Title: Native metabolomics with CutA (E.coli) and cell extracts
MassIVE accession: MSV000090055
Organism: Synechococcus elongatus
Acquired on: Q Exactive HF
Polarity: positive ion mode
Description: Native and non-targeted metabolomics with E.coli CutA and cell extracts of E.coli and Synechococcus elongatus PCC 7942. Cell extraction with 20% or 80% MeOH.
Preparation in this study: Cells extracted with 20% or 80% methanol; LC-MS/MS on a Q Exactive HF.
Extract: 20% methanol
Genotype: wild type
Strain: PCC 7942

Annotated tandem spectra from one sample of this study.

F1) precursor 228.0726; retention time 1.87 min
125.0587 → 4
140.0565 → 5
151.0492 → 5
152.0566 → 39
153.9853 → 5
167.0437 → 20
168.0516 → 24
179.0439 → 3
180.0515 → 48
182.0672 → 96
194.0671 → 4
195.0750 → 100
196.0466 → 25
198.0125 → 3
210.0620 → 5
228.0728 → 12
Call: Best formula C7H9N5O4 as [M+H]+; not identified further.
Assigned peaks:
152.0566 = C5H6N5O+
167.0437 = C5H5N5O2+•
168.0516 = C5H6N5O2+
180.0515 = C6H6N5O2+
182.0672 = C6H8N5O2+
196.0466 = C6H6N5O3+
210.0620 = C7H8N5O3+
228.0728 = precursor

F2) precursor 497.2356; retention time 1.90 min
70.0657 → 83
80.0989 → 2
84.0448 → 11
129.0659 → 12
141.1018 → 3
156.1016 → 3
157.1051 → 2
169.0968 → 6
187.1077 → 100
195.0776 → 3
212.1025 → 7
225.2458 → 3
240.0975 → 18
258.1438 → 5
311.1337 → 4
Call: C21H33N6O8+; most likely C21H32N6O8 as [M+H]+. No structure assigned. Class: Polypeptides. (p = 0.98).
Ranked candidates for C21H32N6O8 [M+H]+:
0.22 CC(NC(=O)C1CCCN1C(=O)C(C)NC(=O)C(CCC(N)=O)NC(=O)C1CCC(=O)N1)C(=O)O (in silico)
0.78 not listed
Assigned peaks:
70.0657 = C4H8N+
84.0448 = C4H6NO+
129.0659 = C5H9N2O2+
169.0968 = C8H13N2O2+
187.1077 = C8H15N2O3+
212.1025 = C9H14N3O3+
240.0975 = C10H14N3O4+

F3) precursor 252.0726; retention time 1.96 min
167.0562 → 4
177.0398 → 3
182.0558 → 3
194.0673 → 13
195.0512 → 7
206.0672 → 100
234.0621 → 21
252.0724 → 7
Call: C9H10N5O4+; most likely C9H9N5O4 as [M+H]+. No structure assigned. Class: Pteridines and derivatives. (p = 0.96).
Assigned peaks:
194.0673 = C7H8N5O2+
195.0512 = C7H7N4O3+
206.0672 = C8H8N5O2+
234.0621 = C9H8N5O3+
252.0724 = precursor

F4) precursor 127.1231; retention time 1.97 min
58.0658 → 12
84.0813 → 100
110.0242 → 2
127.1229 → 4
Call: Composition C7H15N2+; not identified further. (p = 1.00).
Assigned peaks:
58.0658 = C3H8N+
84.0813 = C5H10N+
127.1229 = precursor

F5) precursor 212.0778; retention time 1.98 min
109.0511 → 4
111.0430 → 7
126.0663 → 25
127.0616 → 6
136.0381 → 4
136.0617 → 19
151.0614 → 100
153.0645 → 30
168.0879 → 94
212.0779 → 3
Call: C7H10N5O3+; most likely C7H9N5O3 as [M+H]+. No structure assigned. (p = 0.94).
Assigned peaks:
109.0511 = C4H5N4+
126.0663 = C5H8N3O+
127.0616 = C4H7N4O+
136.0617 = C5H6N5+
151.0614 = C6H7N4O+
168.0879 = C6H10N5O+
212.0779 = precursor
